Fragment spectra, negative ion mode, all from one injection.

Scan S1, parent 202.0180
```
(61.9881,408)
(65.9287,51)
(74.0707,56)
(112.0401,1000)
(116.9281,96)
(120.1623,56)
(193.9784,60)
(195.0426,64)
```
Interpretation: The ion is C7H8NO4S-. Estimated probability 0.98. Elutes at 361 s. CE 35.
Fragment ions: 112.0401 C5H6NO2-

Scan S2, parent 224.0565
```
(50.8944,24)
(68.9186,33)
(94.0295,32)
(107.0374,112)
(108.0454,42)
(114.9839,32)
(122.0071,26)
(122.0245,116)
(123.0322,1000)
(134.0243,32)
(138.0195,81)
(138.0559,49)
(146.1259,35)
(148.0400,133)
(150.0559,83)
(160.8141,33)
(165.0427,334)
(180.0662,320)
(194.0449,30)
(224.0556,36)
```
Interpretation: The ion is C10H10NO5-. Estimated probability 1.00. Elutes at 386 s. CE 35.
Fragment ions: 224.0556 precursor; 180.0662 C9H10NO3-; 165.0427 C8H7NO3-•; 150.0559 C8H8NO2-; 148.0400 C8H6NO2-; 138.0559 C7H8NO2-; 138.0195 C6H4NO3-; 123.0322 C6H5NO2-•; 122.0245 C6H4NO2-; 108.0454 C6H6NO-; 107.0374 C6H5NO-•

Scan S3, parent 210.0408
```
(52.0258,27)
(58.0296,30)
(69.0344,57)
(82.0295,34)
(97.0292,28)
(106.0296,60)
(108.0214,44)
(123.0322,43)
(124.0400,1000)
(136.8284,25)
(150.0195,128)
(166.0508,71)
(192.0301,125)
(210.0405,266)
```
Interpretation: The ion is C9H8NO5-. Likely class: Benzene and substituted derivatives. Estimated probability 1.00. Elutes at 391 s. CE 35.
Fragment ions: 210.0405 precursor; 192.0301 C9H6NO4-; 166.0508 C8H8NO3-; 150.0195 C7H4NO3-; 124.0400 C6H6NO2-; 106.0296 C6H4NO-; 69.0344 C4H5O-

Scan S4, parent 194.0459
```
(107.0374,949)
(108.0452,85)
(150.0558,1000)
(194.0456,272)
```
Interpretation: C9H9NO4, seen as [M-H]-; assigned to N-Acetyl Mesalazine, CC(=O)Nc1ccc(O)c(C(=O)O)c1. Likely class: Benzene and substituted derivatives. Estimated probability 0.96. Elutes at 401 s. CE 35.
Fragment ions: 194.0456 precursor; 150.0558 C8H8NO2-; 108.0452 C6H6NO-; 107.0374 C6H5NO-•
Chance of each structure for C9H9NO4 [M-H]-: N-Acetyl Mesalazine, CC(=O)Nc1ccc(O)c(C(=O)O)c1 (96%); none of these (4%)

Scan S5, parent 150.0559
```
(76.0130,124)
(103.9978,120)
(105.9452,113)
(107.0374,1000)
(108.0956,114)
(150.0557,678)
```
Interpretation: C8H8NO2-; most likely C8H9NO2 as [M-H]-. No structure assigned. Estimated probability 0.92. Elutes at 409 s. CE 35.
Fragment ions: 150.0557 precursor; 107.0374 C6H5NO-•
Chance of each structure for C8H9NO2 [M-H]-: Acetaminophen, CC(=O)Nc1ccc(O)cc1 (41%); none of these (59%)

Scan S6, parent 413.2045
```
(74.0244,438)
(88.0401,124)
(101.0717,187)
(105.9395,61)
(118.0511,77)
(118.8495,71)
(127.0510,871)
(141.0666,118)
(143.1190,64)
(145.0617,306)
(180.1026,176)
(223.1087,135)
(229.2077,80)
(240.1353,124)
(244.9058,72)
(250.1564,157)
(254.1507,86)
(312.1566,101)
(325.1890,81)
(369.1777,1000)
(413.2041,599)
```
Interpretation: C18H29N4O7-; most likely C18H30N4O7 as [M-H]-. No structure assigned. Likely class: Polypeptides. Estimated probability 0.93. Elutes at 413 s. CE 35.
Fragment ions: 413.2041 precursor; 369.1777 C16H25N4O6-; 312.1566 C14H22N3O5-; 254.1507 C12H20N3O3-; 240.1353 C11H18N3O3-; 223.1087 C11H15N2O3-; 180.1026 C10H14NO2-; 145.0617 C5H9N2O3-; 143.1190 C7H15N2O-; 141.0666 C6H9N2O2-; 127.0510 C5H7N2O2-; 118.0511 C4H8NO3-; 101.0717 C4H9N2O-; 88.0401 C3H6NO2-; 74.0244 C2H4NO2-

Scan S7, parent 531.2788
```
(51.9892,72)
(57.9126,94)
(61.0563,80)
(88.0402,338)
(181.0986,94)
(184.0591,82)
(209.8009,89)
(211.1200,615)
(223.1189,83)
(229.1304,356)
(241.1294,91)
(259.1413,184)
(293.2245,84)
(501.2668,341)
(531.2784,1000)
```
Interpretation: C22H39N6O9-; most likely C22H40N6O9 as [M-H]-. No structure assigned. Estimated probability 0.95. Elutes at 414 s. CE 35.
Fragment ions: 531.2784 precursor; 501.2668 C21H37N6O8-; 259.1413 C10H19N4O4-; 229.1304 C9H17N4O3-; 211.1200 C9H15N4O2-; 181.0986 C9H13N2O2-; 88.0402 C3H6NO2-

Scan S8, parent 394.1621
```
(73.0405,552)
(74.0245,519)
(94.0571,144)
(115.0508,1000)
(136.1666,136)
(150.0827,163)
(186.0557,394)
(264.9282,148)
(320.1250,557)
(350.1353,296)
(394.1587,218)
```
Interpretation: The ion is C18H24N3O7-. Likely class: Polypeptides. Estimated probability 1.00. Elutes at 425 s. CE 35.
Fragment ions: 394.1587 precursor; 350.1353 C16H20N3O6-; 320.1250 C15H18N3O5-; 186.0557 C11H8NO2-; 115.0508 C4H7N2O2-; 74.0245 C2H4NO2-; 73.0405 C2H5N2O-

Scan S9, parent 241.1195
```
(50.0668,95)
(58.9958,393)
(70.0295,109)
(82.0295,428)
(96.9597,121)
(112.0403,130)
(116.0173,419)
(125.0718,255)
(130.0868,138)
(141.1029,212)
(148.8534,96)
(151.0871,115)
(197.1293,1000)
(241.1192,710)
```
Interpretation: C11H17N2O4-; most likely C11H18N2O4 as [M-H]-. No structure assigned. Likely class: Carboxylic acids and derivatives. Estimated probability 0.99. Elutes at 428 s. CE 35.
Fragment ions: 241.1192 precursor; 197.1293 C10H17N2O2-; 151.0871 C8H11N2O-; 141.1029 C7H13N2O-; 130.0868 C6H12NO2-; 125.0718 C6H9N2O-; 112.0403 C5H6NO2-; 82.0295 C4H4NO-; 70.0295 C3H4NO-
Chance of each structure for C11H18N2O4 [M-H]-: Pyroglutamylleucine, CC(C)CC(NC(=O)C1CCC(=O)N1)C(=O)O (43%); PyroglutamylIsoleucine, CCC(C)C(NC(=O)C1CCC(=O)N1)C(=O)O (10%); none of these (47%)

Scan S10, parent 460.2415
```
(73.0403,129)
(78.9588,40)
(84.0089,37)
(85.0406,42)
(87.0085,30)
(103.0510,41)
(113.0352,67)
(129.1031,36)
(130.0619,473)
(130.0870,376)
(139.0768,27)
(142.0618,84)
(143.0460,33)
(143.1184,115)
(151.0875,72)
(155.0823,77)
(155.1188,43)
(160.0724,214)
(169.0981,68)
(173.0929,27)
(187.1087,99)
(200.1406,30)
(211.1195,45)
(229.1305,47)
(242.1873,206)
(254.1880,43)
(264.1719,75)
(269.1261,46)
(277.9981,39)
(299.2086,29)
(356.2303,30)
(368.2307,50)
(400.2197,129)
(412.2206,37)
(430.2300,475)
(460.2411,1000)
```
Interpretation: The ion is C19H34N5O8-. Likely class: Polypeptides. Estimated probability 0.99. Elutes at 435 s. CE 35.
Fragment ions: 460.2411 precursor; 430.2300 C18H32N5O7-; 400.2197 C17H30N5O6-; 356.2303 C16H30N5O4-; 299.2086 C14H27N4O3-; 264.1719 C14H22N3O2-; 242.1873 C12H24N3O2-; 229.1305 C9H17N4O3-; 211.1195 C9H15N4O2-; 200.1406 C9H18N3O2-; 187.1087 C8H15N2O3-; 173.0929 C7H13N2O3-; 169.0981 C8H13N2O2-; 160.0724 C5H10N3O3-; 155.1188 C8H15N2O-; 155.0823 C7H11N2O2-; 151.0875 C8H11N2O-; 143.1184 C7H15N2O-; 143.0460 C5H7N2O3-; 142.0618 C5H8N3O2-; 139.0768 C8H11O2-; 130.0870 C6H12NO2-; 130.0619 C4H8N3O2-; 129.1031 C6H13N2O-; 113.0352 C4H5N2O2-; 103.0510 C3H7N2O2-; 87.0085 C3H3O3-; 85.0406 C3H5N2O-; 84.0089 C3H2NO2-; 73.0403 C2H5N2O-

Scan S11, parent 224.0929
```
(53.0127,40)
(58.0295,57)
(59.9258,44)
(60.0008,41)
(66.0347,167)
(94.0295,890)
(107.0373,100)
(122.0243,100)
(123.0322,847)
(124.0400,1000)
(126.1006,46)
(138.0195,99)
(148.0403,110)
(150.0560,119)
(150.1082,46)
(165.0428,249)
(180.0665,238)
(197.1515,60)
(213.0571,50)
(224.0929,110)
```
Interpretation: The ion is C11H14NO4-. Estimated probability 0.99. Elutes at 439 s. CE 35.
Fragment ions: 224.0929 precursor; 180.0665 C9H10NO3-; 165.0428 C8H7NO3-•; 150.0560 C8H8NO2-; 148.0403 C8H6NO2-; 138.0195 C6H4NO3-; 124.0400 C6H6NO2-; 123.0322 C6H5NO2-•; 122.0243 C6H4NO2-; 107.0373 C6H5NO-•; 94.0295 C5H4NO-; 66.0347 C4H4N-; 58.0295 C2H4NO-

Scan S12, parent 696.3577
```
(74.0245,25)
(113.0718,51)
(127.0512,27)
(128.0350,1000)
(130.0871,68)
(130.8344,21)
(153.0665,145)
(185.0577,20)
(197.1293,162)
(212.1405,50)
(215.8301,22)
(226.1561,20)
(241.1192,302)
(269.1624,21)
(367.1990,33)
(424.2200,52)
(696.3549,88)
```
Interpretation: C31H50N7O11-; most likely C31H51N7O11 as [M-H]-. No structure assigned. Likely class: Polypeptides. Estimated probability 0.94. Elutes at 441 s. CE 35.
Fragment ions: 696.3549 precursor; 424.2200 C19H30N5O6-; 212.1405 C10H18N3O2-; 197.1293 C10H17N2O2-; 153.0665 C7H9N2O2-; 130.0871 C6H12NO2-; 128.0350 C5H6NO3-; 113.0718 C5H9N2O-

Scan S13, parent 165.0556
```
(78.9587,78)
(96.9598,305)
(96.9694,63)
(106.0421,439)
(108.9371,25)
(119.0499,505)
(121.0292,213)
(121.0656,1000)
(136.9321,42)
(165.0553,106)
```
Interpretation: Neutral formula C9H10O3 ([M-H]-); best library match 3-(3-Hydroxyphenyl)propionic acid, SMILES O=C(O)CCc1cccc(O)c1. Compound class: Phenylpropanoic acids. Elutes at 449 s. CE 35.
Fragment ions: 165.0553 precursor; 121.0656 C8H9O-; 121.0292 C7H5O2-; 119.0499 C8H7O-; 106.0421 C7H6O-•

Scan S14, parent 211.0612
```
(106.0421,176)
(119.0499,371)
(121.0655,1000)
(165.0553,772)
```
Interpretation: The ion is C10H11O5-. Estimated probability 1.00. Elutes at 451 s. CE 35.
Fragment ions: 165.0553 C9H9O3-; 121.0655 C8H9O-; 119.0499 C8H7O-; 106.0421 C7H6O-•

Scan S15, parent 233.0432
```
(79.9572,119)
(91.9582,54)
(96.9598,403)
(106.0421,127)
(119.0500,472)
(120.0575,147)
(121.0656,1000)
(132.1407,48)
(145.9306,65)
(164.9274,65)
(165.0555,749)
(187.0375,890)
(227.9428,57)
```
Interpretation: The ion is C10H10NaO5-. This ion alone may not settle the call. Estimated probability 0.98. Elutes at 451 s. CE 35.
Fragment ions: 187.0375 C9H8NaO3-; 165.0555 C9H9O3-; 121.0656 C8H9O-; 120.0575 C8H8O-•; 119.0500 C8H7O-; 106.0421 C7H6O-•

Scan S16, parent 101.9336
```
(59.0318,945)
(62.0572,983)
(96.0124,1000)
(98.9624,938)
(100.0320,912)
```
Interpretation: Unknown. Elutes at 452 s. CE 35.

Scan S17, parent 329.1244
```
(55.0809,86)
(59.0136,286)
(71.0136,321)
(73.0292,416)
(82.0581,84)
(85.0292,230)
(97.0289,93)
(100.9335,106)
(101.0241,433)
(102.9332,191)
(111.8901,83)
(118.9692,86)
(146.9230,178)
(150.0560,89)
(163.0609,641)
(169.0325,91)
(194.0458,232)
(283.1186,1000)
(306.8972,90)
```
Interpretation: The ion is C15H21O8-. Estimated probability 1.00. Elutes at 453 s. CE 35.
Fragment ions: 283.1186 C14H19O6-; 163.0609 C6H11O5-; 101.0241 C4H5O3-; 97.0289 C5H5O2-; 85.0292 C4H5O2-; 73.0292 C3H5O2-; 71.0136 C3H3O2-; 59.0136 C2H3O2-

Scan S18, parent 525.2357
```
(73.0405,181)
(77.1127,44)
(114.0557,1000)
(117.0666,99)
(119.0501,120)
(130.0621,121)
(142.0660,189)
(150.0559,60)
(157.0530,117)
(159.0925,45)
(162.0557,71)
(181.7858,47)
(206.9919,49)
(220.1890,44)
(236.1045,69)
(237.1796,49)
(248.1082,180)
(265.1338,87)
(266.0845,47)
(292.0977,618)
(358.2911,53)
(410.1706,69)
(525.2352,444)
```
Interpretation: C27H33N4O7-; most likely C27H34N4O7 as [M-H]-. No structure assigned. Estimated probability 0.98. Elutes at 455 s. CE 35.
Fragment ions: 525.2352 precursor; 410.1706 C22H24N3O5-; 292.0977 C18H14NO3-; 265.1338 C17H17N2O-; 248.1082 C17H14NO-; 162.0557 C9H8NO2-; 159.0925 C10H11N2-; 157.0530 C10H7NO-•; 150.0559 C8H8NO2-; 142.0660 C10H8N-; 130.0621 C4H8N3O2-; 119.0501 C8H7O-; 117.0666 C4H9N2O2-; 114.0557 C5H8NO2-; 73.0405 C2H5N2O-
Chance of each structure for C27H34N4O7 [M-H]-: CC(O)C(N)C(=O)NC(Cc1ccc(O)cc1)C(=O)NC(Cc1ccccc1)C(=O)N1CCCC1C(=O)O (in silico) (22%); none of these (78%)

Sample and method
Sample origin: Homo sapiens
Instrument: Thermo Fusion Tribrid Orbitrap
Material: colon biopsy
Clinical group: ulcerative colitis
Treatment: before FMT-AID
Sample: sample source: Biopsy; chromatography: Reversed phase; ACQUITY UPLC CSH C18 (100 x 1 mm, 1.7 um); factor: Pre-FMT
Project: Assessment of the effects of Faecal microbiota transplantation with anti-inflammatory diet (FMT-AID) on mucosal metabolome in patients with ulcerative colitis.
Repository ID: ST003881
